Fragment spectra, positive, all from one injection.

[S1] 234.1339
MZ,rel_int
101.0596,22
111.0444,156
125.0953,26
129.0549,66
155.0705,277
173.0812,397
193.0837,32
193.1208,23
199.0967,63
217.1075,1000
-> The ion is C10H20NO5+. Elutes at 2.9 min.
Peak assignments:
- m/z 217.1075 C10H17O5+ (NH3 lost)
- m/z 199.0967 C10H15O4+ (H2O + NH3 lost)
- m/z 173.0812 C8H13O4+ (C2H7NO lost)
- m/z 155.0705 C8H11O3+ (C2H9NO2 lost)
- m/z 129.0549 C6H9O3+ (C4H11NO2 lost)
- m/z 111.0444 C6H7O2+ (C4H13NO3 lost)

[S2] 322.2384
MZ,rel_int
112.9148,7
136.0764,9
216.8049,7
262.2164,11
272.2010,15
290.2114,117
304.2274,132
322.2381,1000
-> Ion C19H32NO3+, likely [M+H]+ of C19H31NO3; structure open. Elutes at 5.7 min.
Peak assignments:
- m/z 322.2381 precursor
- m/z 304.2274 C19H30NO2+ (H2O lost)
- m/z 290.2114 C18H28NO2+ (CH4O lost)
- m/z 272.2010 C18H26NO+ (CH6O2 lost)
- m/z 262.2164 C17H28NO+ (C2H4O2 lost)
- m/z 136.0764 C8H10NO+ (C11H22O2 lost)

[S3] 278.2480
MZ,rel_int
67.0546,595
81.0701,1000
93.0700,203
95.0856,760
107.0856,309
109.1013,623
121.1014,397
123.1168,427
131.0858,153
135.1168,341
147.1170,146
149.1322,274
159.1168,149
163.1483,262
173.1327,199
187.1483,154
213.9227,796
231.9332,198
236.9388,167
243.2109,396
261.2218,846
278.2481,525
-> The ion is C18H32NO+. Elutes at 9.6 min.
Peak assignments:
- m/z 278.2481 precursor
- m/z 261.2218 C18H29O+ (NH3 lost)
- m/z 243.2109 C18H27+ (H2O + NH3 lost)
- m/z 163.1483 C12H19+ (C6H13NO lost)
- m/z 149.1322 C11H17+ (C7H15NO lost)
- m/z 147.1170 C11H15+ (C7H17NO lost)
- m/z 135.1168 C10H15+ (C8H17NO lost)
- m/z 131.0858 C10H11+ (C8H21NO lost)
- m/z 123.1168 C9H15+ (C9H17NO lost)
- m/z 121.1014 C9H13+ (C9H19NO lost)
- m/z 109.1013 C8H13+ (C10H19NO lost)
- m/z 107.0856 C8H11+ (C10H21NO lost)
- m/z 95.0856 C7H11+ (C11H21NO lost)
- m/z 93.0700 C7H9+ (C11H23NO lost)
- m/z 81.0701 C6H9+ (C12H23NO lost)
- m/z 67.0546 C5H7+

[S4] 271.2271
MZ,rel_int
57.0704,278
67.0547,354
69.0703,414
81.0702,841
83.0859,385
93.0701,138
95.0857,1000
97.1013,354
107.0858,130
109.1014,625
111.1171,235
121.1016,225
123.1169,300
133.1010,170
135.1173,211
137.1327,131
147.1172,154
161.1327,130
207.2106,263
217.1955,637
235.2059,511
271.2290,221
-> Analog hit: 8-hydroxy-8-(3-octyloxiran-2-yl)octanoic acid | CCCCCCCCC1OC1C(O)CCCCCCC(=O)O | [M+H]+ | delta -44.0262 | -C2H4O. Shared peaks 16, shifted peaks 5. So [M+H]+ of C16H30O3. Treat the relationship as a lead only. Elutes at 9.4 min.
Peak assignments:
- m/z 271.2290 precursor
- m/z 235.2059 C16H27O+ (2 H2O lost)
- m/z 217.1955 C16H25+ (3 H2O lost)
- m/z 137.1327 C10H17+ (C6H14O3 lost)
- m/z 135.1173 C10H15+ (C6H16O3 lost)
- m/z 133.1010 C10H13+ (C6H18O3 lost)
- m/z 123.1169 C9H15+ (C7H16O3 lost)
- m/z 121.1016 C9H13+ (C7H18O3 lost)
- m/z 111.1171 C8H15+ (C8H16O3 lost)
- m/z 109.1014 C8H13+ (C8H18O3 lost)
- m/z 107.0858 C8H11+ (C8H20O3 lost)
- m/z 97.1013 C7H13+ (C9H18O3 lost)
- m/z 95.0857 C7H11+ (C9H20O3 lost)
- m/z 93.0701 C7H9+ (C9H22O3 lost)
- m/z 83.0859 C6H11+ (C10H20O3 lost)
- m/z 81.0702 C6H9+ (C10H22O3 lost)
- m/z 69.0703 C5H9+
- m/z 67.0547 C5H7+
- m/z 57.0704 C4H9+

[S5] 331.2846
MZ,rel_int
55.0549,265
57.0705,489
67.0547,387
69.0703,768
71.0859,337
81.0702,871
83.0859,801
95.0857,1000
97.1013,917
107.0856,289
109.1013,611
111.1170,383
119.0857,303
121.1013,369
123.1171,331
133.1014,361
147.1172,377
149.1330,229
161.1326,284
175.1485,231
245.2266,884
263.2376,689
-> Ion C19H39O4+, likely [M+H]+ of C19H38O4; structure open. Class: Fatty Acyls. Elutes at 9.4 min.
Chance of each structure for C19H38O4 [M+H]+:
- methyl 10,18-dihydroxyoctadecanoate, COC(=O)CCCCCCCCC(O)CCCCCCCCO: 0.17
- methyl 9,18-dihydroxyoctadecanoate, COC(=O)CCCCCCCC(O)CCCCCCCCCO: 0.16
- methyl 9,10-dihydroxyoctadecanoate, CCCCCCCCC(O)C(O)CCCCCCCC(=O)OC: 0.06
- none of these: 0.61
Peak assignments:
- m/z 263.2376 C18H31O+ (CH8O3 lost)
- m/z 245.2266 C18H29+ (CH10O4 lost)
- m/z 175.1485 C13H19+ (C6H20O4 lost)
- m/z 161.1326 C12H17+ (C7H22O4 lost)
- m/z 149.1330 C11H17+ (C8H22O4 lost)
- m/z 147.1172 C11H15+ (C8H24O4 lost)
- m/z 133.1014 C10H13+ (C9H26O4 lost)
- m/z 123.1171 C9H15+
- m/z 121.1013 C9H13+
- m/z 119.0857 C9H11+
- m/z 111.1170 C8H15+
- m/z 109.1013 C8H13+
- m/z 107.0856 C8H11+
- m/z 97.1013 C7H13+
- m/z 95.0857 C7H11+
- m/z 83.0859 C6H11+
- m/z 81.0702 C6H9+
- m/z 71.0859 C5H11+
- m/z 69.0703 C5H9+
- m/z 67.0547 C5H7+
- m/z 57.0705 C4H9+
- m/z 55.0549 C4H7+

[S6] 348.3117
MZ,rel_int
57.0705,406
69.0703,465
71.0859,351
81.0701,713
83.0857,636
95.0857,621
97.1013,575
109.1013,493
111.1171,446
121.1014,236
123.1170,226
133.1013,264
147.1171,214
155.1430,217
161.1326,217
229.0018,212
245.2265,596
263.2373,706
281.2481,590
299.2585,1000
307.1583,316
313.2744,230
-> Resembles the [M+NH4]+ spectrum of Neodihydroprotolichesterinic acid (CC1C(=O)OC(CCCCCCCCCC(C)(C)C)C1C(=O)O, m/z 344.2795); the precursor differs by +H4. (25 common, 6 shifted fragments) Likely C19H38O4, observed as [M+NH4]+. The formula is firmer than the structure. Elutes at 9.5 min.
Peak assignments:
- m/z 313.2744 C19H37O3+ (H2O + NH3 lost)
- m/z 281.2481 C18H33O2+ (CH9NO2 lost)
- m/z 263.2373 C18H31O+ (CH11NO3 lost)
- m/z 245.2265 C18H29+ (CH13NO4 lost)
- m/z 161.1326 C12H17+ (C7H25NO4 lost)
- m/z 155.1430 C10H19O+ (C9H23NO3 lost)
- m/z 147.1171 C11H15+
- m/z 133.1013 C10H13+
- m/z 123.1170 C9H15+
- m/z 121.1014 C9H13+
- m/z 111.1171 C8H15+
- m/z 109.1013 C8H13+
- m/z 97.1013 C7H13+
- m/z 95.0857 C7H11+
- m/z 83.0857 C6H11+
- m/z 81.0701 C6H9+
- m/z 71.0859 C5H11+
- m/z 69.0703 C5H9+
- m/z 57.0705 C4H9+

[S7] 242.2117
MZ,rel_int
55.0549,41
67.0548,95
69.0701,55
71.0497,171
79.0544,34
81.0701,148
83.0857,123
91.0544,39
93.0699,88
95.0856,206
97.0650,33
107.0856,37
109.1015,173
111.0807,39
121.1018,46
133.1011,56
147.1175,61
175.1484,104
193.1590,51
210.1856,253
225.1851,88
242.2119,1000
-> The ion is C14H28NO2+. Elutes at 7.4 min.
Peak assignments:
- m/z 242.2119 precursor
- m/z 225.1851 C14H25O2+ (NH3 lost)
- m/z 210.1856 C13H24NO+ (CH4O lost)
- m/z 193.1590 C13H21O+ (CH7NO lost)
- m/z 175.1484 C13H19+ (CH9NO2 lost)
- m/z 147.1175 C11H15+ (C3H13NO2 lost)
- m/z 133.1011 C10H13+ (C4H15NO2 lost)
- m/z 121.1018 C9H13+ (C5H15NO2 lost)
- m/z 111.0807 C7H11O+ (C7H17NO lost)
- m/z 109.1015 C8H13+ (C6H15NO2 lost)
- m/z 107.0856 C8H11+ (C6H17NO2 lost)
- m/z 97.0650 C6H9O+ (C8H19NO lost)
- m/z 95.0856 C7H11+ (C7H17NO2 lost)
- m/z 93.0699 C7H9+ (C7H19NO2 lost)
- m/z 91.0544 C7H7+ (C7H21NO2 lost)
- m/z 83.0857 C6H11+ (C8H17NO2 lost)
- m/z 81.0701 C6H9+ (C8H19NO2 lost)
- m/z 79.0544 C6H7+ (C8H21NO2 lost)
- m/z 71.0497 C4H7O+ (C10H21NO lost)
- m/z 69.0701 C5H9+ (C9H19NO2 lost)
- m/z 67.0548 C5H7+ (C9H21NO2 lost)
- m/z 55.0549 C4H7+ (C10H21NO2 lost)

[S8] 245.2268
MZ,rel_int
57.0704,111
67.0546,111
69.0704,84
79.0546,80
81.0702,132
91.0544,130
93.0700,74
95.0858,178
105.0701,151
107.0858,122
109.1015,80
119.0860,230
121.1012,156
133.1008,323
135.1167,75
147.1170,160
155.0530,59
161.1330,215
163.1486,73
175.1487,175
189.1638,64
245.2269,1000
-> The ion is C18H29+. Elutes at 9.7 min.
Chance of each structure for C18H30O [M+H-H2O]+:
- octadeca-7,9,12,15-tetraen-6-ol, CCC=CCC=CCC=CC=CC(O)CCCCC: 0.44
- octadeca-3,6,10,12-tetraen-9-ol, CCC=CCC=CCC(O)C=CC=CCCCCC: 0.06
- octadeca-4,6,9,12-tetraen-3-ol, CCCCCC=CCC=CCC=CC=CC(O)CC: 0.04
- none of these: 0.46
Peak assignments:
- m/z 245.2269 precursor
- m/z 189.1638 C14H21+ (C4H8 lost)
- m/z 175.1487 C13H19+ (C5H10 lost)
- m/z 163.1486 C12H19+ (C6H10 lost)
- m/z 161.1330 C12H17+ (C6H12 lost)
- m/z 147.1170 C11H15+ (C7H14 lost)
- m/z 135.1167 C10H15+ (C8H14 lost)
- m/z 133.1008 C10H13+ (C8H16 lost)
- m/z 121.1012 C9H13+ (C9H16 lost)
- m/z 119.0860 C9H11+ (C9H18 lost)
- m/z 109.1015 C8H13+ (C10H16 lost)
- m/z 107.0858 C8H11+ (C10H18 lost)
- m/z 105.0701 C8H9+ (C10H20 lost)
- m/z 95.0858 C7H11+ (C11H18 lost)
- m/z 93.0700 C7H9+ (C11H20 lost)
- m/z 91.0544 C7H7+ (C11H22 lost)
- m/z 81.0702 C6H9+ (C12H20 lost)
- m/z 79.0546 C6H7+ (C12H22 lost)
- m/z 69.0704 C5H9+ (C13H20 lost)
- m/z 67.0546 C5H7+ (C13H22 lost)
- m/z 57.0704 C4H9+ (C14H20 lost)

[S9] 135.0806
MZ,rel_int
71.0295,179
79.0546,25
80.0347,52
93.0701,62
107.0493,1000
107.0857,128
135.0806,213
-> The ion is C9H11O+. Elutes at 5.7 min.
Peak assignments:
- m/z 135.0806 precursor
- m/z 107.0857 C8H11+ (CO lost)
- m/z 107.0493 C7H7O+ (C2H4 lost)
- m/z 93.0701 C7H9+ (C2H2O lost)

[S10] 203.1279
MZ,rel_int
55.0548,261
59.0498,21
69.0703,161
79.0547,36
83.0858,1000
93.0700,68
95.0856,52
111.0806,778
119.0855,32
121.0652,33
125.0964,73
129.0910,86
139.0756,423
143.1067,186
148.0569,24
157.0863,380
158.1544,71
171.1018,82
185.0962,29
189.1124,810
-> Ion C10H19O4+, likely [M+H]+ of C10H18O4; structure open. Elutes at 6.1 min.
Chance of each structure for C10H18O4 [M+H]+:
- 8-ethoxy-8-oxooctanoic acid, CCOC(=O)CCCCCCC(=O)O: 0.18
- Dimethyl suberate, COC(=O)CCCCCCC(=O)OC: 0.13
- Sebacic acid, O=C(O)CCCCCCCCC(=O)O: 0.09
- COC(=O)CCCCCCCC(=O)O: 0.08
- none of these: 0.52
Peak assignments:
- m/z 189.1124 C9H17O4+ (CH2 lost)
- m/z 171.1018 C9H15O3+ (CH4O lost)
- m/z 157.0863 C8H13O3+ (C2H6O lost)
- m/z 143.1067 C8H15O2+ (C2H4O2 lost)
- m/z 139.0756 C8H11O2+ (C2H8O2 lost)
- m/z 129.0910 C7H13O2+ (C3H6O2 lost)
- m/z 125.0964 C8H13O+ (C2H6O3 lost)
- m/z 111.0806 C7H11O+ (C3H8O3 lost)
- m/z 95.0856 C7H11+ (C3H8O4 lost)
- m/z 93.0700 C7H9+ (C3H10O4 lost)
- m/z 83.0858 C6H11+ (C4H8O4 lost)
- m/z 69.0703 C5H9+ (C5H10O4 lost)
- m/z 55.0548 C4H7+ (C6H12O4 lost)

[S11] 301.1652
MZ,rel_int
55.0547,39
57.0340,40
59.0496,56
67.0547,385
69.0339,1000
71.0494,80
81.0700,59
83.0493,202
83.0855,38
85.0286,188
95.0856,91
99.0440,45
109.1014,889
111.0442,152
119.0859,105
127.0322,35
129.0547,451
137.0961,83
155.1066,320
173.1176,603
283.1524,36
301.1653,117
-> The ion is C15H25O6+. Elutes at 5.0 min.
Peak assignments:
- m/z 301.1653 precursor
- m/z 173.1176 C9H17O3+ (C6H8O3 lost)
- m/z 155.1066 C9H15O2+ (C6H10O4 lost)
- m/z 137.0961 C9H13O+ (C6H12O5 lost)
- m/z 129.0547 C6H9O3+ (C9H16O3 lost)
- m/z 119.0859 C9H11+ (C6H14O6 lost)
- m/z 111.0442 C6H7O2+ (C9H18O4 lost)
- m/z 109.1014 C8H13+ (C7H12O6 lost)
- m/z 99.0440 C5H7O2+
- m/z 95.0856 C7H11+
- m/z 85.0286 C4H5O2+
- m/z 83.0493 C5H7O+
- m/z 81.0700 C6H9+
- m/z 71.0494 C4H7O+
- m/z 69.0339 C4H5O+
- m/z 67.0547 C5H7+
- m/z 59.0496 C3H7O+
- m/z 57.0340 C3H5O+

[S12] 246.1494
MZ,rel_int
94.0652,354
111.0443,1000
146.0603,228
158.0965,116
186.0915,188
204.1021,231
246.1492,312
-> The ion is C15H20NO2+. Elutes at 7.5 min.
Peak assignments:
- m/z 246.1492 precursor
- m/z 204.1021 C12H14NO2+ (C3H6 lost)
- m/z 186.0915 C12H12NO+ (C3H8O lost)
- m/z 158.0965 C11H12N+ (C4H8O2 lost)
- m/z 146.0603 C9H8NO+ (C6H12O lost)
- m/z 111.0443 C6H7O2+ (C9H13N lost)
- m/z 94.0652 C6H8N+ (C9H12O2 lost)

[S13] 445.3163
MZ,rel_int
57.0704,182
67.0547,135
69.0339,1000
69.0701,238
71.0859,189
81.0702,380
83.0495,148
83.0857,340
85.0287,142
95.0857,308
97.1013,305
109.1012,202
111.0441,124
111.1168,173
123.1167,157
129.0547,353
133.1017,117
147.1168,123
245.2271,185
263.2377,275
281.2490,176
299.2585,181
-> The ion is C24H45O7+. Elutes at 8.7 min.
Peak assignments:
- m/z 299.2585 C18H35O3+ (C6H10O4 lost)
- m/z 263.2377 C18H31O+ (C6H14O6 lost)
- m/z 147.1168 C11H15+
- m/z 133.1017 C10H13+
- m/z 129.0547 C6H9O3+
- m/z 123.1167 C9H15+
- m/z 111.1168 C8H15+
- m/z 111.0441 C6H7O2+
- m/z 109.1012 C8H13+
- m/z 97.1013 C7H13+
- m/z 95.0857 C7H11+
- m/z 85.0287 C4H5O2+
- m/z 83.0857 C6H11+
- m/z 83.0495 C5H7O+
- m/z 81.0702 C6H9+
- m/z 71.0859 C5H11+
- m/z 69.0701 C5H9+
- m/z 69.0339 C4H5O+
- m/z 67.0547 C5H7+
- m/z 57.0704 C4H9+

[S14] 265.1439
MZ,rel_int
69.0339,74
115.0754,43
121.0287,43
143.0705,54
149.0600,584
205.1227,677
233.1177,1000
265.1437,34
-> The ion is C15H21O4+. Class: Organooxygen compounds. Elutes at 7.7 min.
Peak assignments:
- m/z 265.1437 precursor
- m/z 233.1177 C14H17O3+ (CH4O lost)
- m/z 205.1227 C13H17O2+ (C2H4O2 lost)
- m/z 149.0600 C9H9O2+ (C6H12O2 lost)
- m/z 143.0705 C7H11O3+ (C8H10O lost)
- m/z 121.0287 C7H5O2+ (C8H16O2 lost)
- m/z 115.0754 C6H11O2+ (C9H10O2 lost)
- m/z 69.0339 C4H5O+ (C11H16O3 lost)

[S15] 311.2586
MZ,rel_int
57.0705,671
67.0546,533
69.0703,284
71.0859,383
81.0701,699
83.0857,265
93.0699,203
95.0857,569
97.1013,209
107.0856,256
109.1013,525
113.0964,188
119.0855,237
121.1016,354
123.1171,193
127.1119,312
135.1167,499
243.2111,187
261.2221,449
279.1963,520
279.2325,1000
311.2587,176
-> The ion is C19H35O3+. Elutes at 9.3 min.
Peak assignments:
- m/z 311.2587 precursor
- m/z 279.2325 C18H31O2+ (CH4O lost)
- m/z 261.2221 C18H29O+ (CH6O2 lost)
- m/z 243.2111 C18H27+ (CH8O3 lost)
- m/z 135.1167 C10H15+ (C9H20O3 lost)
- m/z 127.1119 C8H15O+ (C11H20O2 lost)
- m/z 123.1171 C9H15+ (C10H20O3 lost)
- m/z 121.1016 C9H13+ (C10H22O3 lost)
- m/z 119.0855 C9H11+ (C10H24O3 lost)
- m/z 113.0964 C7H13O+ (C12H22O2 lost)
- m/z 109.1013 C8H13+
- m/z 107.0856 C8H11+
- m/z 97.1013 C7H13+
- m/z 95.0857 C7H11+
- m/z 93.0699 C7H9+
- m/z 83.0857 C6H11+
- m/z 81.0701 C6H9+
- m/z 71.0859 C5H11+
- m/z 69.0703 C5H9+
- m/z 67.0546 C5H7+
- m/z 57.0705 C4H9+

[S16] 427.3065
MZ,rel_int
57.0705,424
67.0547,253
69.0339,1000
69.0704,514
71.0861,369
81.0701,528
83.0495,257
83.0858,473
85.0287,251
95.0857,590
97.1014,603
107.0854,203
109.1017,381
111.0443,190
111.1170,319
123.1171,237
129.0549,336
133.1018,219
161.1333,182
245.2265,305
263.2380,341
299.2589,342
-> The ion is C24H43O6+. Class: Fatty Acyls. Elutes at 8.5 min.
Chance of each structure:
- CCCCCC=CCC=CCCCCCCCC(=O)OC(CO)C1OCC(O)C1O as [M+H]+: 0.09
- CCCCCCC(O)CC=CCCCCCCCC(=O)OC(CO)C1OCC(O)C1O as [M+H-H2O]+: 0.04
- none of these: 0.87
Peak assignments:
- m/z 299.2589 C18H35O3+ (C6H8O3 lost)
- m/z 263.2380 C18H31O+ (C6H12O5 lost)
- m/z 245.2265 C18H29+ (C6H14O6 lost)
- m/z 161.1333 C12H17+
- m/z 133.1018 C10H13+
- m/z 129.0549 C6H9O3+
- m/z 123.1171 C9H15+
- m/z 111.1170 C8H15+
- m/z 111.0443 C6H7O2+
- m/z 109.1017 C8H13+
- m/z 107.0854 C8H11+
- m/z 97.1014 C7H13+
- m/z 95.0857 C7H11+
- m/z 85.0287 C4H5O2+
- m/z 83.0858 C6H11+
- m/z 83.0495 C5H7O+
- m/z 81.0701 C6H9+
- m/z 71.0861 C5H11+
- m/z 69.0704 C5H9+
- m/z 69.0339 C4H5O+
- m/z 67.0547 C5H7+
- m/z 57.0705 C4H9+

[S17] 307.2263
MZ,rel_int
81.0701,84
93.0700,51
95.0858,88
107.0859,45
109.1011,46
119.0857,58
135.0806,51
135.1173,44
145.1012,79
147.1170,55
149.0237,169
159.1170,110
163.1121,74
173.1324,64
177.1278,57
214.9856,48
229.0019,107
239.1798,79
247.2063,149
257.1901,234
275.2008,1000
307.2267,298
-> The ion is C19H31O3+. Elutes at 9.5 min.
Chance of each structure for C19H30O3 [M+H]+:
- CCC=CCC1=C(CCCCCCCC(=O)OC)CCC1=O (in silico): 0.08
- CCCCC=CC1=C(CCCCCCC(=O)OC)C(=O)CC1: 0.05
- CCCC=CC1=C(CCCCCCCC(=O)OC)C(=O)CC1: 0.05
- none of these: 0.82
Peak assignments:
- m/z 307.2267 precursor
- m/z 275.2008 C18H27O2+ (CH4O lost)
- m/z 257.1901 C18H25O+ (CH6O2 lost)
- m/z 247.2063 C17H27O+ (C2H4O2 lost)
- m/z 239.1798 C18H23+ (CH8O3 lost)
- m/z 177.1278 C12H17O+ (C7H14O2 lost)
- m/z 173.1324 C13H17+ (C6H14O3 lost)
- m/z 163.1121 C11H15O+ (C8H16O2 lost)
- m/z 159.1170 C12H15+ (C7H16O3 lost)
- m/z 147.1170 C11H15+ (C8H16O3 lost)
- m/z 145.1012 C11H13+ (C8H18O3 lost)
- m/z 135.1173 C10H15+ (C9H16O3 lost)
- m/z 135.0806 C9H11O+ (C10H20O2 lost)
- m/z 119.0857 C9H11+ (C10H20O3 lost)
- m/z 109.1011 C8H13+ (C11H18O3 lost)
- m/z 107.0859 C8H11+
- m/z 95.0858 C7H11+
- m/z 93.0700 C7H9+
- m/z 81.0701 C6H9+

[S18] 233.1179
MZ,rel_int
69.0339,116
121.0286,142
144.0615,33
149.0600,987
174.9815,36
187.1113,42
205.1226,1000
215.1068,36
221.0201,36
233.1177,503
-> The ion is C14H17O3+. Class: Organooxygen compounds. Elutes at 7.7 min.
Peak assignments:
- m/z 233.1177 precursor
- m/z 205.1226 C13H17O2+ (CO lost)
- m/z 187.1113 C13H15O+ (CH2O2 lost)
- m/z 149.0600 C9H9O2+ (C5H8O lost)
- m/z 121.0286 C7H5O2+ (C7H12O lost)
- m/z 69.0339 C4H5O+ (C10H12O2 lost)

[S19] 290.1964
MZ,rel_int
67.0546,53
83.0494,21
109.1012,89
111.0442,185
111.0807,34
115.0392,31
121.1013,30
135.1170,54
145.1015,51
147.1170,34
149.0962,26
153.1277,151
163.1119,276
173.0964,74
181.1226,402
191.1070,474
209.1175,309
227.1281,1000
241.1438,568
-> Ion C14H28NO5+, likely [M+NH4]+ of C14H24O5; structure open. Elutes at 7.1 min.
Peak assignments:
- m/z 241.1438 C13H21O4+ (CH7NO lost)
- m/z 227.1281 C12H19O4+ (C2H9NO lost)
- m/z 209.1175 C12H17O3+ (C2H11NO2 lost)
- m/z 191.1070 C12H15O2+ (C2H13NO3 lost)
- m/z 181.1226 C11H17O2+ (C3H11NO3 lost)
- m/z 173.0964 C12H13O+ (C2H15NO4 lost)
- m/z 163.1119 C11H15O+ (C3H13NO4 lost)
- m/z 153.1277 C10H17O+ (C4H11NO4 lost)
- m/z 145.1015 C11H13+ (C3H15NO5 lost)
- m/z 135.1170 C10H15+ (C4H13NO5 lost)
- m/z 111.0442 C6H7O2+ (C8H21NO3 lost)
- m/z 109.1012 C8H13+ (C6H15NO5 lost)
- m/z 67.0546 C5H7+

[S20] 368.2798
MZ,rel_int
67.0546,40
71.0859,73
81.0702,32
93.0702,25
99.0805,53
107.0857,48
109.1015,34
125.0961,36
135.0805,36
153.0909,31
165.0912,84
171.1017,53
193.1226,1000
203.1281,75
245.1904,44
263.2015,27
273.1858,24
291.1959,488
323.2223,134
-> Tentative composition C21H38NO4+. Elutes at 9.7 min.
Peak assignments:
- m/z 323.2223 C19H31O4+ (C2H7N lost)
- m/z 291.1959 C18H27O3+ (C3H11NO lost)
- m/z 203.1281 C10H19O4+ (C11H19N lost)
- m/z 193.1226 C12H17O2+ (C9H21NO2 lost)
- m/z 171.1017 C9H15O3+ (C12H23NO lost)
- m/z 165.0912 C10H13O2+
- m/z 107.0857 C8H11+
- m/z 99.0805 C6H11O+
- m/z 71.0859 C5H11+
- m/z 67.0546 C5H7+

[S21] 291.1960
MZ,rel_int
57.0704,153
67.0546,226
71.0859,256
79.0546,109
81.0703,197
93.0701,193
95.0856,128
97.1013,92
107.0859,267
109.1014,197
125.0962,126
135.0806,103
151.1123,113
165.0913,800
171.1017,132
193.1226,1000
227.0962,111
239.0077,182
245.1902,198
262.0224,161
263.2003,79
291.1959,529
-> The ion is C18H27O3+. Elutes at 9.7 min.
Peak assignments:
- m/z 291.1959 precursor
- m/z 263.2003 C17H27O2+ (CO lost)
- m/z 245.1902 C17H25O+ (CH2O2 lost)
- m/z 193.1226 C12H17O2+ (C6H10O lost)
- m/z 171.1017 C9H15O3+ (C9H12 lost)
- m/z 165.0913 C10H13O2+ (C8H14O lost)
- m/z 151.1123 C10H15O+ (C8H12O2 lost)
- m/z 135.0806 C9H11O+ (C9H16O2 lost)
- m/z 125.0962 C8H13O+ (C10H14O2 lost)
- m/z 109.1014 C8H13+ (C10H14O3 lost)
- m/z 107.0859 C8H11+ (C10H16O3 lost)
- m/z 97.1013 C7H13+ (C11H14O3 lost)
- m/z 95.0856 C7H11+ (C11H16O3 lost)
- m/z 93.0701 C7H9+ (C11H18O3 lost)
- m/z 81.0703 C6H9+
- m/z 79.0546 C6H7+
- m/z 71.0859 C5H11+
- m/z 67.0546 C5H7+
- m/z 57.0704 C4H9+

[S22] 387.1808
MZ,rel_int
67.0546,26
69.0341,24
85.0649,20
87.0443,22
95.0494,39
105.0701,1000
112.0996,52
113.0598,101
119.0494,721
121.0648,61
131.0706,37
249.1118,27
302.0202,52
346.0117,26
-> Ion C22H27O6+, likely [M+H]+ of C22H26O6; structure open. Elutes at 7.6 min.
Chance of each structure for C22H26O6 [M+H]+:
- Cc1ccc(C2OC3COC(c4ccc(C)cc4)OC3C(C(O)CO)O2)cc1: 0.30
- Cc1ccc(C2OCC(C(O)C(O)C3COC(c4ccc(C)cc4)O3)O2)cc1: 0.04
- none of these: 0.66
Peak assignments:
- m/z 121.0648 C8H9O+
- m/z 119.0494 C8H7O+
- m/z 113.0598 C6H9O2+
- m/z 105.0701 C8H9+

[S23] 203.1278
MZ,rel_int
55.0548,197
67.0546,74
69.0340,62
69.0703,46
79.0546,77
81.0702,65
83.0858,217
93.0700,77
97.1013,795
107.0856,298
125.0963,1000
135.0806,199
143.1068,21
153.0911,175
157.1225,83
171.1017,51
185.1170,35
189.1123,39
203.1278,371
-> The ion is C10H19O4+. Possibly formed in the source. Elutes at 7.1 min.
Peak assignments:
- m/z 203.1278 precursor
- m/z 171.1017 C9H15O3+ (CH4O lost)
- m/z 157.1225 C9H17O2+ (CH2O2 lost)
- m/z 153.0911 C9H13O2+ (CH6O2 lost)
- m/z 135.0806 C9H11O+ (CH8O3 lost)
- m/z 125.0963 C8H13O+ (C2H6O3 lost)
- m/z 107.0856 C8H11+ (C2H8O4 lost)
- m/z 97.1013 C7H13+ (C3H6O4 lost)
- m/z 93.0700 C7H9+ (C3H10O4 lost)
- m/z 83.0858 C6H11+ (C4H8O4 lost)
- m/z 81.0702 C6H9+ (C4H10O4 lost)
- m/z 79.0546 C6H7+ (C4H12O4 lost)
- m/z 69.0703 C5H9+ (C5H10O4 lost)
- m/z 69.0340 C4H5O+ (C6H14O3 lost)
- m/z 67.0546 C5H7+ (C5H12O4 lost)
- m/z 55.0548 C4H7+ (C6H12O4 lost)

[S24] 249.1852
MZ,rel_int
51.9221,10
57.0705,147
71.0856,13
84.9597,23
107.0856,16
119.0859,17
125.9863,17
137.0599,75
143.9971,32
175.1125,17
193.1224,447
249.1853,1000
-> The ion is C16H25O2+. Elutes at 9.0 min.
Peak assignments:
- m/z 249.1853 precursor
- m/z 193.1224 C12H17O2+ (C4H8 lost)
- m/z 137.0599 C8H9O2+ (C8H16 lost)
- m/z 57.0705 C4H9+ (C12H16O2 lost)

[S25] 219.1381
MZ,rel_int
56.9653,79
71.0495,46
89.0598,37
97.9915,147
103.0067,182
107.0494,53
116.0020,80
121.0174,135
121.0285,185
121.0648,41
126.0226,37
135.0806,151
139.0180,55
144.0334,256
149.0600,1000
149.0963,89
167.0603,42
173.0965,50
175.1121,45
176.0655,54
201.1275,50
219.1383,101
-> The ion is C14H19O2+. Possibly formed in the source. Elutes at 7.7 min.
Peak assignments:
- m/z 219.1383 precursor
- m/z 201.1275 C14H17O+ (H2O lost)
- m/z 175.1121 C12H15O+ (C2H4O lost)
- m/z 173.0965 C12H13O+ (C2H6O lost)
- m/z 149.0963 C10H13O+ (C4H6O lost)
- m/z 149.0600 C9H9O2+ (C5H10 lost)
- m/z 135.0806 C9H11O+ (C5H8O lost)
- m/z 121.0648 C8H9O+ (C6H10O lost)
- m/z 121.0285 C7H5O2+ (C7H14 lost)
- m/z 107.0494 C7H7O+ (C7H12O lost)
- m/z 71.0495 C4H7O+ (C10H12O lost)

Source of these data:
Species: Mus musculus
Mass spectrometer: Q Exactive
Preparation in this study: Microflow LC on a Q Exactive.
Study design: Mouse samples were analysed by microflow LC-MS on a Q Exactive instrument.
Sample: method: microflow LC, Q Exactive
Project: 07192021 samples QE data
Tags: mouse
MassIVE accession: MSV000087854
